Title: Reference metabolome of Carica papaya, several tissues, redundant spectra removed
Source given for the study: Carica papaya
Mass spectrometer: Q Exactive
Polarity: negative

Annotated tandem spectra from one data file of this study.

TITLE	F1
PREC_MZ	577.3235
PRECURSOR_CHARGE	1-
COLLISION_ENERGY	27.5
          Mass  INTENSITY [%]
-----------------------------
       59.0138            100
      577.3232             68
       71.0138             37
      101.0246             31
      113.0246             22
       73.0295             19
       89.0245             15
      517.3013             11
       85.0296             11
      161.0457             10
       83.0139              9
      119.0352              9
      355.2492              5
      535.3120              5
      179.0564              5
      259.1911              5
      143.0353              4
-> Composition C28H49O12-; not identified further. Class: Prenol lipids. Confidence 0.99.
Peaks:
  59.0138 = C2H3O2-
  71.0138 = C3H3O2-
  73.0295 = C3H5O2-
  83.0139 = C4H3O2-
  85.0296 = C4H5O2-
  89.0245 = C3H5O3-
  101.0246 = C4H5O3-
  113.0246 = C5H5O3-
  119.0352 = C4H7O4-
  143.0353 = C6H7O4-
  161.0457 = C6H9O5-
  179.0564 = C6H11O6-
  259.1911 = C14H27O4-
  355.2492 = C20H35O5-
  517.3013 = C26H45O10- (C2H4O2 lost)
  535.3120 = C26H47O11- (C2H2O lost)
  577.3232 = precursor

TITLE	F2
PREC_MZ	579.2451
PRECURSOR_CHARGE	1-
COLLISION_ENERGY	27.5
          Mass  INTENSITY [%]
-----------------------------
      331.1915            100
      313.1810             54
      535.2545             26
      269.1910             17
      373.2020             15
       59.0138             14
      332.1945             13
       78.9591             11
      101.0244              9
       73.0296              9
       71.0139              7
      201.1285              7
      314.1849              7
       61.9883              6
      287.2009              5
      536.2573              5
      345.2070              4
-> C29H39O12-; most likely C29H40O12 as [M-H]-. No structure assigned. Confidence 0.93.
Peaks:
  59.0138 = C2H3O2-
  71.0139 = C3H3O2-
  73.0296 = C3H5O2-
  101.0244 = C4H5O3-
  201.1285 = C14H17O-
  269.1910 = C19H25O-
  287.2009 = C19H27O2-
  313.1810 = C20H25O3-
  331.1915 = C20H27O4-
  345.2070 = C21H29O4-
  373.2020 = C22H29O5-
  535.2545 = C28H39O10- (CO2 lost)

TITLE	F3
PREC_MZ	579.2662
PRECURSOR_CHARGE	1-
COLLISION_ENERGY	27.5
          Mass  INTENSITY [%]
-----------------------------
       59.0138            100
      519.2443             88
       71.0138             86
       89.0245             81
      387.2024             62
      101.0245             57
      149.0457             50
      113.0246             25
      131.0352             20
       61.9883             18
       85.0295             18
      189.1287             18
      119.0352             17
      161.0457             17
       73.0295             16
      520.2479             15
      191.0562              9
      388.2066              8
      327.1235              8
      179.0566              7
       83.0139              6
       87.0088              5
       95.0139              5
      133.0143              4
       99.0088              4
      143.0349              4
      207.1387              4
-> Composition C26H43O14-; not identified further. Confidence 1.00.
Peaks:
  59.0138 = C2H3O2-
  71.0138 = C3H3O2-
  73.0295 = C3H5O2-
  83.0139 = C4H3O2-
  85.0295 = C4H5O2-
  87.0088 = C3H3O3-
  89.0245 = C3H5O3-
  95.0139 = C5H3O2-
  99.0088 = C4H3O3-
  101.0245 = C4H5O3-
  113.0246 = C5H5O3-
  119.0352 = C4H7O4-
  131.0352 = C5H7O4-
  133.0143 = C4H5O5-
  143.0349 = C6H7O4-
  149.0457 = C5H9O5-
  161.0457 = C6H9O5-
  179.0566 = C6H11O6-
  189.1287 = C13H17O-
  191.0562 = C7H11O6-
  207.1387 = C13H19O2-
  387.2024 = C19H31O8-
  519.2443 = C24H39O12- (C2H4O2 lost)

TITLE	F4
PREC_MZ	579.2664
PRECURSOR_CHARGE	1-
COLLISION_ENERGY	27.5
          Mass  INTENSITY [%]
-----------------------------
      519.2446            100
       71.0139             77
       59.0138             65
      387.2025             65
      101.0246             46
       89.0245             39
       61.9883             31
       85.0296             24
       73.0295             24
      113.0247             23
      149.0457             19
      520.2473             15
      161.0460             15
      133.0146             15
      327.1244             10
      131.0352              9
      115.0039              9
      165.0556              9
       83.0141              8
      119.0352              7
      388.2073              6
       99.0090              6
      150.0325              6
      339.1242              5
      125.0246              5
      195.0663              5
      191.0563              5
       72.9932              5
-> Composition C26H43O14-; not identified further. Confidence 0.96.
Peaks:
  59.0138 = C2H3O2-
  71.0139 = C3H3O2-
  72.9932 = C2HO3-
  73.0295 = C3H5O2-
  83.0141 = C4H3O2-
  85.0296 = C4H5O2-
  89.0245 = C3H5O3-
  99.0090 = C4H3O3-
  101.0246 = C4H5O3-
  113.0247 = C5H5O3-
  115.0039 = C4H3O4-
  119.0352 = C4H7O4-
  125.0246 = C6H5O3-
  131.0352 = C5H7O4-
  133.0146 = C4H5O5-
  149.0457 = C5H9O5-
  161.0460 = C6H9O5-
  165.0556 = C9H9O3-
  191.0563 = C7H11O6-
  195.0663 = C10H11O4-
  387.2025 = C19H31O8-
  519.2446 = C24H39O12- (C2H4O2 lost)

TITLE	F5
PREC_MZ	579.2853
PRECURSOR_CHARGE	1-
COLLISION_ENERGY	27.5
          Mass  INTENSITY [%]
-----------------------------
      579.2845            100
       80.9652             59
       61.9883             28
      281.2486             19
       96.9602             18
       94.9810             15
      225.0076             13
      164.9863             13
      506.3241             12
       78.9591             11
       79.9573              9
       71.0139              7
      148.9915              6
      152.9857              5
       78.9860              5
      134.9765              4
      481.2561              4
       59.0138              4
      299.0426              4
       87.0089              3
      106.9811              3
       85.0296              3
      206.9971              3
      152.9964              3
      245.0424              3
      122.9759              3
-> Composition C27H47O11S-; not identified further. Class: Glycerolipids. Confidence 0.99.
Peaks:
  59.0138 = C2H3O2-
  71.0139 = C3H3O2-
  78.9860 = CH3O2S-
  80.9652 = HO3S-
  85.0296 = C4H5O2-
  87.0089 = C3H3O3-
  94.9810 = CH3O3S-
  96.9602 = HO4S-
  106.9811 = C2H3O3S-
  122.9759 = C2H3O4S-
  134.9765 = C3H3O4S-
  148.9915 = C4H5O4S-
  152.9857 = C3H5O5S-
  164.9863 = C4H5O5S-
  206.9971 = C6H7O6S-
  225.0076 = C6H9O7S-
  245.0424 = C17H9S-
  281.2486 = C18H33O2-
  299.0426 = C12H11O9-
  579.2845 = precursor

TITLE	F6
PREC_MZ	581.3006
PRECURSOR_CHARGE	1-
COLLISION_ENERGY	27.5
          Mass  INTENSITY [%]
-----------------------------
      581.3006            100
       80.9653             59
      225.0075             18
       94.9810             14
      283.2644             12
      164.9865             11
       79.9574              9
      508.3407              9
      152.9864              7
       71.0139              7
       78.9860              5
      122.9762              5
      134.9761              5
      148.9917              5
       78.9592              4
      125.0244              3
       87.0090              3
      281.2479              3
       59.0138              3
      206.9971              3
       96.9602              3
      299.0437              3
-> C27H49O11S-; most likely C27H50O11S as [M-H]-. No structure assigned. Class: Glycerolipids. Confidence 0.98.
Peaks:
  59.0138 = C2H3O2-
  71.0139 = C3H3O2-
  78.9860 = CH3O2S-
  80.9653 = HO3S-
  87.0090 = C3H3O3-
  94.9810 = CH3O3S-
  96.9602 = HO4S-
  122.9762 = C2H3O4S-
  125.0244 = C6H5O3-
  134.9761 = C3H3O4S-
  148.9917 = C4H5O4S-
  152.9864 = C3H5O5S-
  164.9865 = C4H5O5S-
  206.9971 = C6H7O6S-
  225.0075 = C6H9O7S-
  281.2479 = C18H33O2-
  283.2644 = C18H35O2-
  299.0437 = C9H15O9S-
  581.3006 = precursor

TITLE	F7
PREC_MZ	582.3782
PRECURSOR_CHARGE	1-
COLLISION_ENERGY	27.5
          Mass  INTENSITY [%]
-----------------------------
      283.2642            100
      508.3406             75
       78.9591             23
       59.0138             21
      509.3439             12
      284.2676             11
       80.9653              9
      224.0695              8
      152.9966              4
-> LPC 18:0, C26H54NO7P, [M+CH3COO]- (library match).
Peaks:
  78.9591 = O3P-
  152.9966 = C3H6O5P-
  224.0695 = C7H15NO5P-
  283.2642 = C18H35O2-
  508.3406 = C25H51NO7P- (C3H6O2 lost)

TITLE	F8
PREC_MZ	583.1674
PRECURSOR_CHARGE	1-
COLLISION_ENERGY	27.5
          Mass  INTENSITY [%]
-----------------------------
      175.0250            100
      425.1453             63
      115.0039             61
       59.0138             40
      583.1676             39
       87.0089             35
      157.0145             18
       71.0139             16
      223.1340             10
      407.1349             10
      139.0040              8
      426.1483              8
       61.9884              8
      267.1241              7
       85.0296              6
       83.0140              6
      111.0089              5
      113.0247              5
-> C26H31O15-; most likely C26H32O15 as [M-H]-. No structure assigned. Confidence 0.91.
Peaks:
  59.0138 = C2H3O2-
  71.0139 = C3H3O2-
  83.0140 = C4H3O2-
  85.0296 = C4H5O2-
  87.0089 = C3H3O3-
  111.0089 = C5H3O3-
  113.0247 = C5H5O3-
  115.0039 = C4H3O4-
  157.0145 = C6H5O5-
  175.0250 = C6H7O6-
  223.1340 = C13H19O3-
  267.1241 = C14H19O5-
  407.1349 = C20H23O9-
  425.1453 = C20H25O10-
  583.1676 = precursor

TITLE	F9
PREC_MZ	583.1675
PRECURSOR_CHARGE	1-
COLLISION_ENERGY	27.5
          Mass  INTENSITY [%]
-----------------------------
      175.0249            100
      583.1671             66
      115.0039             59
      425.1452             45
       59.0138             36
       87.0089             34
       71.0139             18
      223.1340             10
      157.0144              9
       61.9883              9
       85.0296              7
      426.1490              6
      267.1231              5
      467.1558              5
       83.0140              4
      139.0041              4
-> C26H31O15-; most likely C26H32O15 as [M-H]-. No structure assigned. Confidence 0.91.
Peaks:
  59.0138 = C2H3O2-
  71.0139 = C3H3O2-
  83.0140 = C4H3O2-
  85.0296 = C4H5O2-
  87.0089 = C3H3O3-
  115.0039 = C4H3O4-
  157.0144 = C6H5O5-
  175.0249 = C6H7O6-
  223.1340 = C13H19O3-
  267.1231 = C14H19O5-
  425.1452 = C20H25O10-
  467.1558 = C22H27O11-
  583.1671 = precursor

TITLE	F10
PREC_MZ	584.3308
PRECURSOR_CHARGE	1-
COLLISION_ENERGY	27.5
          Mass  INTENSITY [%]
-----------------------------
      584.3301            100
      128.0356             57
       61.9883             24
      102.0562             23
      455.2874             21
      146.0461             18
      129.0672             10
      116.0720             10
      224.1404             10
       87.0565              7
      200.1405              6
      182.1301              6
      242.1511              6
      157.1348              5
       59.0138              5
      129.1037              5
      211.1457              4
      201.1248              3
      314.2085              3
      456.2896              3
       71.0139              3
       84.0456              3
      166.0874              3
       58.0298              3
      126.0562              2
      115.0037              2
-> Composition C27H46N5O9-; not identified further. Class: Carboxylic acids and derivatives. Confidence 1.00.
Peaks:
  58.0298 = C2H4NO-
  59.0138 = C2H3O2-
  71.0139 = C3H3O2-
  84.0456 = C4H6NO-
  87.0565 = C3H7N2O-
  102.0562 = C4H8NO2-
  115.0037 = C4H3O4-
  116.0720 = C5H10NO2-
  126.0562 = C6H8NO2-
  128.0356 = C5H6NO3-
  129.0672 = C5H9N2O2-
  129.1037 = C6H13N2O-
  146.0461 = C5H8NO4-
  157.1348 = C8H17N2O-
  166.0874 = C9H12NO2-
  182.1301 = C9H16N3O-
  200.1405 = C9H18N3O2-
  201.1248 = C9H17N2O3-
  211.1457 = C11H19N2O2-
  224.1404 = C11H18N3O2-
  242.1511 = C11H20N3O3-
  314.2085 = C15H28N3O4-
  455.2874 = C22H39N4O6-
  584.3301 = precursor

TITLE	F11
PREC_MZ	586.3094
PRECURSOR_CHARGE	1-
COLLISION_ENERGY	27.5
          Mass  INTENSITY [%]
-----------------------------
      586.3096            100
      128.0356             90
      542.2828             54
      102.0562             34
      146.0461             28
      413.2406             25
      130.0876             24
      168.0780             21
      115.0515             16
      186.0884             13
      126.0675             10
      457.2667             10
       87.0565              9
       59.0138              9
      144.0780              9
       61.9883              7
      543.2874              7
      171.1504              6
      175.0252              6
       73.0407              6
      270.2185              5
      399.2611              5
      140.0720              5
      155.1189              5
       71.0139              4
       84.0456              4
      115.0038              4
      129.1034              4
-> C26H44N5O10-; most likely C26H45N5O10 as [M-H]-. No structure assigned. Class: Carboxylic acids and derivatives. Confidence 0.98.
Peaks:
  59.0138 = C2H3O2-
  71.0139 = C3H3O2-
  73.0407 = C2H5N2O-
  84.0456 = C4H6NO-
  87.0565 = C3H7N2O-
  102.0562 = C4H8NO2-
  115.0038 = C4H3O4-
  115.0515 = C4H7N2O2-
  126.0675 = C5H8N3O-
  128.0356 = C5H6NO3-
  129.1034 = C6H13N2O-
  130.0876 = C6H12NO2-
  140.0720 = C7H10NO2-
  144.0780 = C5H10N3O2-
  146.0461 = C5H8NO4-
  155.1189 = C8H15N2O-
  168.0780 = C7H10N3O2-
  171.1504 = C9H19N2O-
  175.0252 = C6H7O6-
  186.0884 = C7H12N3O3-
  270.2185 = C14H28N3O2-
  457.2667 = C21H37N4O7-
  542.2828 = C24H40N5O9- (C2H4O lost)
  586.3096 = precursor

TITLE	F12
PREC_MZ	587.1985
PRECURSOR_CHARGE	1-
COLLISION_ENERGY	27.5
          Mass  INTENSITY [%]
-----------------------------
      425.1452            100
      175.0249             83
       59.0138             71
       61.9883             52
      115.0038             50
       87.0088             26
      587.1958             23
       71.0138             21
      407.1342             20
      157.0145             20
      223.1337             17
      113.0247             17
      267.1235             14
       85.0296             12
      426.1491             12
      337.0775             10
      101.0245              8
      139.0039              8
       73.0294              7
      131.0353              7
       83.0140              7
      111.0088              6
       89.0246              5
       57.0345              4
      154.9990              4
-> Composition C26H35O15-; not identified further. Confidence 0.99.
Peaks:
  57.0345 = C3H5O-
  59.0138 = C2H3O2-
  71.0138 = C3H3O2-
  73.0294 = C3H5O2-
  83.0140 = C4H3O2-
  85.0296 = C4H5O2-
  87.0088 = C3H3O3-
  89.0246 = C3H5O3-
  101.0245 = C4H5O3-
  111.0088 = C5H3O3-
  113.0247 = C5H5O3-
  115.0038 = C4H3O4-
  131.0353 = C5H7O4-
  157.0145 = C6H5O5-
  175.0249 = C6H7O6-
  223.1337 = C13H19O3-
  267.1235 = C14H19O5-
  337.0775 = C12H17O11-
  407.1342 = C20H23O9-
  425.1452 = C20H25O10-
  587.1958 = precursor

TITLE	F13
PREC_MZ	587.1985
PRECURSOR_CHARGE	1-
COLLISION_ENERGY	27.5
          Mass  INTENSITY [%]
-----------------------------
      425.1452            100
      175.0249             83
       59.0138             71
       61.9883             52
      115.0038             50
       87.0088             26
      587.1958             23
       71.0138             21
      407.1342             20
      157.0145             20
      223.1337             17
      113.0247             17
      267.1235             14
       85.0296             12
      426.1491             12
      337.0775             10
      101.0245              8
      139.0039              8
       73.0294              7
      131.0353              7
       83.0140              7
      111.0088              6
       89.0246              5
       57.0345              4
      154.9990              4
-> Composition C26H35O15-; not identified further. Confidence 0.99.
Peaks:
  57.0345 = C3H5O-
  59.0138 = C2H3O2-
  71.0138 = C3H3O2-
  73.0294 = C3H5O2-
  83.0140 = C4H3O2-
  85.0296 = C4H5O2-
  87.0088 = C3H3O3-
  89.0246 = C3H5O3-
  101.0245 = C4H5O3-
  111.0088 = C5H3O3-
  113.0247 = C5H5O3-
  115.0038 = C4H3O4-
  131.0353 = C5H7O4-
  157.0145 = C6H5O5-
  175.0249 = C6H7O6-
  223.1337 = C13H19O3-
  267.1235 = C14H19O5-
  337.0775 = C12H17O11-
  407.1342 = C20H23O9-
  425.1452 = C20H25O10-
  587.1958 = precursor

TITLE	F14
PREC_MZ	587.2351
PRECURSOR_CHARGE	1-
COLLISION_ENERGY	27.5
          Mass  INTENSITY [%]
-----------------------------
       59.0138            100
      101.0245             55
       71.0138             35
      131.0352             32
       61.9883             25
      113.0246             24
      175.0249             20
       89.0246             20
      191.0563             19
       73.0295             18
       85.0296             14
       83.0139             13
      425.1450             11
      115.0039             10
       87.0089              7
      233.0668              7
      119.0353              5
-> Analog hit: Coreoside b | OCC=CC#CC#CC=CCCC(CCO)OC1OC(CO)C(O)C(O)C1OC1OCC(O)C(O)C1O | [M+HCOO]- | delta +14.0157 | +CH2. Ion C27H39O14-, neutral C26H38O12. Treat the relationship as a lead only.
Peaks:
  59.0138 = C2H3O2-
  71.0138 = C3H3O2-
  73.0295 = C3H5O2-
  83.0139 = C4H3O2-
  85.0296 = C4H5O2-
  87.0089 = C3H3O3-
  89.0246 = C3H5O3-
  101.0245 = C4H5O3-
  113.0246 = C5H5O3-
  119.0353 = C4H7O4-
  131.0352 = C5H7O4-
  191.0563 = C7H11O6-
  233.0668 = C9H13O7-

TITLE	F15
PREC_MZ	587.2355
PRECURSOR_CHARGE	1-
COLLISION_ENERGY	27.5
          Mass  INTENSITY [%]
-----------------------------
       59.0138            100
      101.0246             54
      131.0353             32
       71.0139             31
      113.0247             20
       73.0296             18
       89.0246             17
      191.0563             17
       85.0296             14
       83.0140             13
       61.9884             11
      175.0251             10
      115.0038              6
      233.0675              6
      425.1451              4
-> Level 3: related to the [M+HCOO]- ion of Coreoside b, OCC=CC#CC#CC=CCCC(CCO)OC1OC(CO)C(O)C(O)C1OC1OCC(O)C(O)C1O, with +CH2 (+14.0157 Da). So [M+HCOO]- of C26H38O12. Most simply one more CH2 (methylated form or homolog), position undetermined. The link is tentative.
Peaks:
  59.0138 = C2H3O2-
  71.0139 = C3H3O2-
  73.0296 = C3H5O2-
  83.0140 = C4H3O2-
  85.0296 = C4H5O2-
  89.0246 = C3H5O3-
  101.0246 = C4H5O3-
  113.0247 = C5H5O3-
  131.0353 = C5H7O4-
  191.0563 = C7H11O6-
  233.0675 = C9H13O7-

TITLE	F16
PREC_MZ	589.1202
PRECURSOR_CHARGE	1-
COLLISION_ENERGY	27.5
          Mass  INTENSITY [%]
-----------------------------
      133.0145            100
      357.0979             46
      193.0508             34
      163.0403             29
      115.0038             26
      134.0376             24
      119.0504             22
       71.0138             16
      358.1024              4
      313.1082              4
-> Best formula C27H26O15 as [M-H]-; not identified further.
Peaks:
  71.0138 = C3H3O2-
  115.0038 = C4H3O4-
  119.0504 = C8H7O-
  133.0145 = C4H5O5-
  134.0376 = C8H6O2-•
  163.0403 = C9H7O3-
  193.0508 = C10H9O4-
  313.1082 = C18H17O5-
  357.0979 = C19H17O7-

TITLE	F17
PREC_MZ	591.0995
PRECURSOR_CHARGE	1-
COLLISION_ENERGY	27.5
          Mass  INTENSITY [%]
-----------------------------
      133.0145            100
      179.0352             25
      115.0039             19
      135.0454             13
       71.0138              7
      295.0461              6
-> Formula only (level 4): C26H24O16, [M-H]-.
Peaks:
  71.0138 = C3H3O2-
  115.0039 = C4H3O4-
  133.0145 = C4H5O5-
  135.0454 = C8H7O2-
  179.0352 = C9H7O4-
  295.0461 = C13H11O8-

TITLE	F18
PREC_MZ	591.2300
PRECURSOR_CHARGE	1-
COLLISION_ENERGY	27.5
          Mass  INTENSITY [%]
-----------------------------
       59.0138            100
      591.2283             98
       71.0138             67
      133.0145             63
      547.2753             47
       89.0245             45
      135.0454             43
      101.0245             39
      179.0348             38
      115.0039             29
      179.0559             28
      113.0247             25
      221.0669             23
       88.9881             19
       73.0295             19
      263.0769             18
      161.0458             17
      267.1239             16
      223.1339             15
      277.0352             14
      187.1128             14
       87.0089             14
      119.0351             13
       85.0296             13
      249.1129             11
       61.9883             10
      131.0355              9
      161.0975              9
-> Composition C26H39O15-; not identified further. Confidence 0.99.
Peaks:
  59.0138 = C2H3O2-
  71.0138 = C3H3O2-
  73.0295 = C3H5O2-
  85.0296 = C4H5O2-
  87.0089 = C3H3O3-
  88.9881 = C2HO4-
  89.0245 = C3H5O3-
  101.0245 = C4H5O3-
  113.0247 = C5H5O3-
  115.0039 = C4H3O4-
  119.0351 = C4H7O4-
  131.0355 = C5H7O4-
  133.0145 = C4H5O5-
  135.0454 = C8H7O2-
  161.0458 = C6H9O5-
  161.0975 = C11H13O-
  179.0348 = C9H7O4-
  179.0559 = C6H11O6-
  187.1128 = C13H15O-
  221.0669 = C8H13O7-
  223.1339 = C13H19O3-
  249.1129 = C14H17O4-
  263.0769 = C10H15O8-
  267.1239 = C14H19O5-
  277.0352 = C13H9O7-
  591.2283 = precursor

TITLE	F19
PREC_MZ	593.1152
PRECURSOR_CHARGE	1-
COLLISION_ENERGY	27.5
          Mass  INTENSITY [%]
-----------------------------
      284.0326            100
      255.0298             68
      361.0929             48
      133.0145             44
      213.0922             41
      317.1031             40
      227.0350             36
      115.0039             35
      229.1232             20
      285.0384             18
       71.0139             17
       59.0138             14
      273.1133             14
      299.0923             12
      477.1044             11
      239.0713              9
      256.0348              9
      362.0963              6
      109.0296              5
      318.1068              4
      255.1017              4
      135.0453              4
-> C26H25O16-; most likely C26H26O16 as [M-H]-. No structure assigned. Class: Flavonoids. Confidence 0.79.
Peaks:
  59.0138 = C2H3O2-
  71.0139 = C3H3O2-
  109.0296 = C6H5O2-
  115.0039 = C4H3O4-
  133.0145 = C4H5O5-
  135.0453 = C8H7O2-
  213.0922 = C14H13O2-
  227.0350 = C13H7O4-
  229.1232 = C15H17O2-
  239.0713 = C15H11O3-
  255.1017 = C16H15O3-
  273.1133 = C16H17O4-
  284.0326 = C15H8O6-•
  299.0923 = C17H15O5-
  317.1031 = C17H17O6-
  361.0929 = C18H17O8-
  477.1044 = C22H21O12-

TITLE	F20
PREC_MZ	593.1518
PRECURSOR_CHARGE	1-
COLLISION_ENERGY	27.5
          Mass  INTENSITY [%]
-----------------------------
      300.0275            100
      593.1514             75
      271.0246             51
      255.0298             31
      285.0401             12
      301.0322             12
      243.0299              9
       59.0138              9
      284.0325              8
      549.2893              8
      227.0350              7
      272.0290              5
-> quercetin-O-deoxyhexosyl-deoxyhexoside, CC1OC(OC2C(Oc3c(-c4ccc(O)c(O)c4)oc4cc(O)cc(O)c4c3=O)OC(C)C(O)C2O)C(O)C(O)C1O or a close isomer (C27H30O15, [M-H]-). Class: Flavonoids. Confidence 0.94.
Peaks:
  59.0138 = C2H3O2-
  227.0350 = C13H7O4-
  243.0299 = C13H7O5-
  285.0401 = C15H9O6-
  300.0275 = C15H8O7-•
  593.1514 = precursor

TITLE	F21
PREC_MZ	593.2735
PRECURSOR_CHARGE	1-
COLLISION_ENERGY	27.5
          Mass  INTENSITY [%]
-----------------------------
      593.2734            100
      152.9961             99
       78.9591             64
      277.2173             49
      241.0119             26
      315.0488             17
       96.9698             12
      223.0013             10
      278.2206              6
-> lysophosphatidylinositol; LPI 18:3; C27H47O12P; [M-H]-.
Peaks:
  78.9591 = O3P-
  96.9698 = H2O4P-
  152.9961 = C3H6O5P-
  223.0013 = C6H8O7P-
  241.0119 = C6H10O8P-
  277.2173 = C18H29O2-
  315.0488 = C9H16O10P-
  593.2734 = precursor

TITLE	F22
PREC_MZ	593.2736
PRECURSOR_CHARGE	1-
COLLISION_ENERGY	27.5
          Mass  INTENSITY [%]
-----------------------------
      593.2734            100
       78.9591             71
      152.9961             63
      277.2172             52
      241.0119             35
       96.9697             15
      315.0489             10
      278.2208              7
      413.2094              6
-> Lipid: LPI 18:3 (C27H47O12P, [M-H]-). The chain is known only by its carbons and double bonds.
Peaks:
  78.9591 = O3P-
  96.9697 = H2O4P-
  152.9961 = C3H6O5P-
  241.0119 = C6H10O8P-
  277.2172 = C18H29O2-
  315.0489 = C9H16O10P-
  413.2094 = C21H34O6P-
  593.2734 = precursor
